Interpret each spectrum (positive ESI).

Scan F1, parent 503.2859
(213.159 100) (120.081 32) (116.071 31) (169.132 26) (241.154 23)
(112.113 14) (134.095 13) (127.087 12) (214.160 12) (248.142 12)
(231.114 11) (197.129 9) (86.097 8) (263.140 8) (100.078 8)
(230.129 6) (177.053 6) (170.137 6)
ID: The ion is C26H39N4O6+. (p = 0.96). Retention time: 252 s.
Peak assignments: 112.113 C7H14N+ | 116.071 C5H10NO2+ | 120.081 C8H10N+ | 127.087 C6H11N2O+ | 134.095 C9H12N+ | 169.132 C9H17N2O+ | 197.129 C10H17N2O2+ | 213.159 C11H21N2O2+ | 230.129 C13H16N3O+ | 231.114 C13H15N2O2+ | 241.154 C12H21N2O3+ | 248.142 C18H18N+ | 263.140 C14H19N2O3+

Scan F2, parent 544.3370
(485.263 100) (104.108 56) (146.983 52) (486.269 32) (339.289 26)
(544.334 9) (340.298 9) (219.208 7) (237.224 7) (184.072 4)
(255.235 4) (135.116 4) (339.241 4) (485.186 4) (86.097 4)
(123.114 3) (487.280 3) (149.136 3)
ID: The ion is C26H52NNaO7P+. Class: Glycerophospholipids. (p = 1.00). Retention time: 410 s.
Peak assignments: 104.108 C5H14NO+ | 146.983 C2H5NaO4P+ | 485.263 C23H43NaO7P+ (loss of C3H9N) | 544.334 C26H52NNaO7P+ precursor

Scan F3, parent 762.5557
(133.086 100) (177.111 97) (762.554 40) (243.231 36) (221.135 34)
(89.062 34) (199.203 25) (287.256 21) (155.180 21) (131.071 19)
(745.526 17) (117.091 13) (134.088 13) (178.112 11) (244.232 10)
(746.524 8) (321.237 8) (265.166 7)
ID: Ion C37H80NO14+, likely [M+NH4]+ of C37H76O14; structure open. Class: Organooxygen compounds. (p = 0.92). Retention time: 413 s.
Peak assignments: 117.091 C6H13O2+ | 131.071 C6H11O3+ | 133.086 C6H13O3+ | 155.180 C11H23+ | 177.111 C8H17O4+ | 243.231 C15H31O2+ | 287.256 C17H35O3+ | 745.526 C37H77O14+ (loss of NH3) | 746.524 C36H76NO14+ (loss of CH4) | 762.554 C37H80NO14+ precursor
Ranked candidates for C37H76O14 [M+NH4]+: CCCCCCCCCCCOCCOCCOCCOCCOCCOCCOCCOCCOCCOCCOCCOCCOCCO: 50% | not listed: 50%

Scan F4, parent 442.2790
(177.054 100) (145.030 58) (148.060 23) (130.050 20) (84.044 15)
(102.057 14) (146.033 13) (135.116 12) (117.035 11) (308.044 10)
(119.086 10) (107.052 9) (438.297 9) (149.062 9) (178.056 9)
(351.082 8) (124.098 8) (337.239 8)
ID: The ion is C23H40NO7+. (p = 0.93). Retention time: 303 s.
Peak assignments: 119.086 C9H11+ | 177.054 C10H9O3+ | 337.239 C20H33O4+ (loss of C3H7NO3)

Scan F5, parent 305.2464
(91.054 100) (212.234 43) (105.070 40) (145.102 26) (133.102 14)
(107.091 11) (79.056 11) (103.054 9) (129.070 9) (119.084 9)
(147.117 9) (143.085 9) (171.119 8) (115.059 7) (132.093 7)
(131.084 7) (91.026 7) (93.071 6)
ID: The ion is C20H33O2+. (p = 1.00). Retention time: 493 s.
Peak assignments: 91.054 C7H7+ | 103.054 C8H7+ | 105.070 C8H9+ | 119.084 C9H11+ (loss of C11H22O2) | 129.070 C10H9+ (loss of C10H24O2) | 131.084 C10H11+ (loss of C10H22O2) | 133.102 C10H13+ (loss of C10H20O2) | 143.085 C11H11+ (loss of C9H22O2) | 145.102 C11H13+ (loss of C9H20O2) | 147.117 C11H15+ (loss of C9H18O2)
Ranked candidates for C20H32O2 [M+H]+: Drostanolone, CC1CC2(C)C(CCC3C4CCC(O)C4(C)CCC32)CC1=O: 34% | not listed: 66%

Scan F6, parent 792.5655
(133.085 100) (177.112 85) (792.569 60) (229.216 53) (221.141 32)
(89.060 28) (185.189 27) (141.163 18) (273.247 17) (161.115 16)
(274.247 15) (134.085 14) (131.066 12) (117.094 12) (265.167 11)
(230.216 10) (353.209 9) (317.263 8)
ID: The ion is C38H82NO15+. Class: Organooxygen compounds. (p = 0.94). Retention time: 391 s.
Peak assignments: 89.060 C4H9O2+ | 133.085 C6H13O3+ | 141.163 C10H21+ | 177.112 C8H17O4+ | 185.189 C12H25O+ | 221.141 C13H19NO2+• | 229.216 C14H29O2+ | 265.167 C15H23NO3+• | 353.209 C23H29O3+ | 792.569 C38H82NO15+ precursor

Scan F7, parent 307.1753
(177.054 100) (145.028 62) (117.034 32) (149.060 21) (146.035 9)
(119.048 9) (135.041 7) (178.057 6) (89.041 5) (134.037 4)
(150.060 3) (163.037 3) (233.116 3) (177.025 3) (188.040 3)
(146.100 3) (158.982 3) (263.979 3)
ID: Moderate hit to Feruloyl agmatine, COc1cc(C=CC(=O)NCCCCN=C(N)N)ccc1O; C15H22N4O3 as [M+H]+. The formula is firmer than the structure. Class: Phenylpropanoids and polyketides / Cinnamic acids and derivatives. Retention time: 195 s.
Peak assignments: 117.034 C8H5O+ (loss of C7H18N4O2) | 145.028 C9H5O2+ (loss of C6H18N4O) | 149.060 C9H9O2+ (loss of C6H14N4O) | 177.054 C10H9O3+ (loss of C5H14N4)

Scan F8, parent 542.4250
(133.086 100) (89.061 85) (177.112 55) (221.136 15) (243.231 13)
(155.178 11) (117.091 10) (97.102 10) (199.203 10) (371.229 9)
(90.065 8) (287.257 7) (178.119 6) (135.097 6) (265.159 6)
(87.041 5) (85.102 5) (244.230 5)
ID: Ion C27H60NO9+, likely [M+NH4]+ of C27H56O9; structure open. Class: Organooxygen compounds. (p = 0.92). Retention time: 420 s.
Peak assignments: 97.102 C7H13+ | 117.091 C6H13O2+ | 133.086 C6H13O3+ | 155.178 C11H23+ | 177.112 C8H17O4+ | 243.231 C15H31O2+ | 287.257 C17H35O3+ | 371.229 C16H35O9+ (loss of C11H25N)
Ranked candidates for C27H56O9 [M+NH4]+: CCCCCCCCCCCOCCOCCOCCOCCOCCOCCOCCOCCO: 18% | CCCCCCCCCC(C)OCCOCCOCCOCCOCCOCCOCCOCCO (in silico): 10% | CCCCCCCCC(CC)OCCOCCOCCOCCOCCOCCOCCOCCO (in silico): 4% | not listed: 68%

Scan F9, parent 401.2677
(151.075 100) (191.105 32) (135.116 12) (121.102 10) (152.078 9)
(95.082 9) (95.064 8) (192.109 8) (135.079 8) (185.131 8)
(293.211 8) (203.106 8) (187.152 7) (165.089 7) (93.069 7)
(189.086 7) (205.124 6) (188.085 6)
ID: Ion C25H37O4+, likely [M+H]+ of C25H36O4; structure open. Class: Prenol lipids. (p = 0.92). Retention time: 363 s.
Peak assignments: 93.069 C7H9+ | 121.102 C9H13+ | 135.116 C10H15+ | 151.075 C9H11O2+ | 191.105 C12H15O2+ | 203.106 C13H15O2+ (loss of C12H22O2) | 293.211 C18H29O3+ (loss of C7H8O)
Ranked candidates for C25H36O4 [M+H]+: 11'-carboxy-gamma-tocotrienol, CC(=CCCC1(C)CCc2cc(O)c(C)c(C)c2O1)CCC=C(C)CCC(=O)O: 39% | not listed: 61%

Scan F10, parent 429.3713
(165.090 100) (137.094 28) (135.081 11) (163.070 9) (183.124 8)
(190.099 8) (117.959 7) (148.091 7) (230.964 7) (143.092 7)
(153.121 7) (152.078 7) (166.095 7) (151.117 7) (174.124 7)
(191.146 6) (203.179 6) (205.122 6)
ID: The ion is C29H49O2+. (p = 0.98). Retention time: 370 s.
Peak assignments: 135.081 C9H11O+ | 165.090 C10H13O2+ | 203.179 C15H23+ | 205.122 C13H17O2+

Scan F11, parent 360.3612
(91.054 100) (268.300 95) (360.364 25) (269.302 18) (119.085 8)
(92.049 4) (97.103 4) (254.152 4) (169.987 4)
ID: [M]+ of C25H46N: Cetalkonium, CCCCCCCCCCCCCCCC[N+](C)(C)Cc1ccccc1, or an isomer much like it. Class: Benzene and substituted derivatives. (p = 0.96). Retention time: 700 s.
Peak assignments: 91.054 C7H7+ | 119.085 C9H11+ | 268.300 C18H38N+ (loss of C7H8) | 360.364 C25H46N+ precursor
Ranked candidates for C25H46N [M]+: Cetalkonium, CCCCCCCCCCCCCCCC[N+](C)(C)Cc1ccccc1: 96% | not listed: 4%

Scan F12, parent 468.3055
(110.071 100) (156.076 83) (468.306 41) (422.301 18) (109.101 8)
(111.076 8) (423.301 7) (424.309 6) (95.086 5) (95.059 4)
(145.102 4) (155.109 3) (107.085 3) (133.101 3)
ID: Ion C24H42N3O6+, likely [M+H]+ of C24H41N3O6; structure open. Class: Carboxylic acids and derivatives. (p = 0.92). Retention time: 269 s.
Peak assignments: 95.086 C7H11+ | 109.101 C8H13+ | 110.071 C5H8N3+ | 156.076 C6H10N3O2+ | 422.301 C23H40N3O4+ (loss of CH2O2) | 468.306 C24H42N3O6+ precursor

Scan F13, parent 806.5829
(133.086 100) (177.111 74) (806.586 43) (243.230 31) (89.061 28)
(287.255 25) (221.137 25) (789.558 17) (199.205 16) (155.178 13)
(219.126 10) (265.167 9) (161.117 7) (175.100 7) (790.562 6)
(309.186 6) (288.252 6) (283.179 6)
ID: Ion C39H84NO15+, likely [M+NH4]+ of C39H80O15; structure open. Class: Organooxygen compounds. (p = 0.94). Retention time: 413 s.
Peak assignments: 133.086 C6H13O3+ | 161.117 C8H17O3+ | 177.111 C8H17O4+ | 199.205 C13H27O+ | 219.126 C13H17NO2+• | 221.137 C10H21O5+ | 243.230 C15H31O2+ | 288.252 C16H34NO3+ | 309.186 C21H25O2+ | 789.558 C39H81O15+ (loss of NH3) | 806.586 C39H84NO15+ precursor
Ranked candidates for C39H80O15 [M+NH4]+: CCCCCCCCCCCOCCOCCOCCOCCOCCOCCOCCOCCOCCOCCOCCOCCOCCOCCO: 46% | CCCCCCCCC(C)COCCOCCOCCOCCOCCOCCOCCOCCOCCOCCOCCOCCOCCOCCO (in silico): 3% | not listed: 51%

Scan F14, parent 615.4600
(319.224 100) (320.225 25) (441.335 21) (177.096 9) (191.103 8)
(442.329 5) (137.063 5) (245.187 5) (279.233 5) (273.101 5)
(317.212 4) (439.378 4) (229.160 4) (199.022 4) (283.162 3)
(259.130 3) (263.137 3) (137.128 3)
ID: The ion is C36H64NaO6+. (p = 0.91). Retention time: 437 s.
Peak assignments: 191.103 C10H16NaO2+ | 245.187 C15H26NaO+ | 279.233 C18H31O2+ | 317.212 C20H29O3+ | 319.224 C18H32NaO3+ | 441.335 C27H46NaO3+ (loss of C9H18O3)

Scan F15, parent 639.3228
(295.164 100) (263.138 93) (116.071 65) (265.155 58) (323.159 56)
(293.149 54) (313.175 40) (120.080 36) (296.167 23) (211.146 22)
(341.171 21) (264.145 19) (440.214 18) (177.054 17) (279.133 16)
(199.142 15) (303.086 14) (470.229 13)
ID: Ion C30H47N4O11+, likely [M+H]+ of C30H46N4O11; structure open. Class: Carboxylic acids and derivatives. (p = 0.91). Retention time: 212 s.
Peak assignments: 116.071 C5H10NO2+ | 120.080 C8H10N+ | 177.054 C10H9O3+ | 263.138 C14H19N2O3+ | 264.145 C11H22NO6+ | 265.155 C14H21N2O3+ | 279.133 C14H19N2O4+ | 293.149 C15H21N2O4+ | 295.164 C15H23N2O4+ | 313.175 C15H25N2O5+ | 323.159 C16H23N2O5+ | 341.171 C16H25N2O6+ | 440.214 C18H34NO11+ (loss of C12H13N3) | 470.229 C27H34O7+•
Ranked candidates for C30H46N4O11 [M+H]+: CC(C)CC(NC(=O)C(NCC(=O)C(O)C(O)C(O)CO)C(C)O)C(=O)NC(Cc1ccccc1)C(=O)N1CCCC1C(=O)O (in silico): 18% | not listed: 82%

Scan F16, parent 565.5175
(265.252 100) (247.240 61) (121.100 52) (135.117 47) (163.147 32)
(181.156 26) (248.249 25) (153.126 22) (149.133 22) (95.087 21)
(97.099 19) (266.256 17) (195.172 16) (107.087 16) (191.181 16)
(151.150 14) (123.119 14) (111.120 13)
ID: The ion is C36H69O4+. Class: Fatty Acyls. (p = 1.00). Retention time: 527 s.
Peak assignments: 121.100 C9H13+ | 135.117 C10H15+ | 149.133 C11H17+ | 153.126 C10H17O+ | 163.147 C12H19+ | 247.240 C18H31+ | 265.252 C18H33O+

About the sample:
Sample origin: Mus musculus
Instrument: maXis
Preparation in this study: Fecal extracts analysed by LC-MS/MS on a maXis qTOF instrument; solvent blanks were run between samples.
This injection: treatment: antibiotics (ampicillin, vancomycin, neomycin, metronidazole) and bile acid gavage; time: 48 hours; method: maXis qTOF, LC-MS/MS; material: feces
Title: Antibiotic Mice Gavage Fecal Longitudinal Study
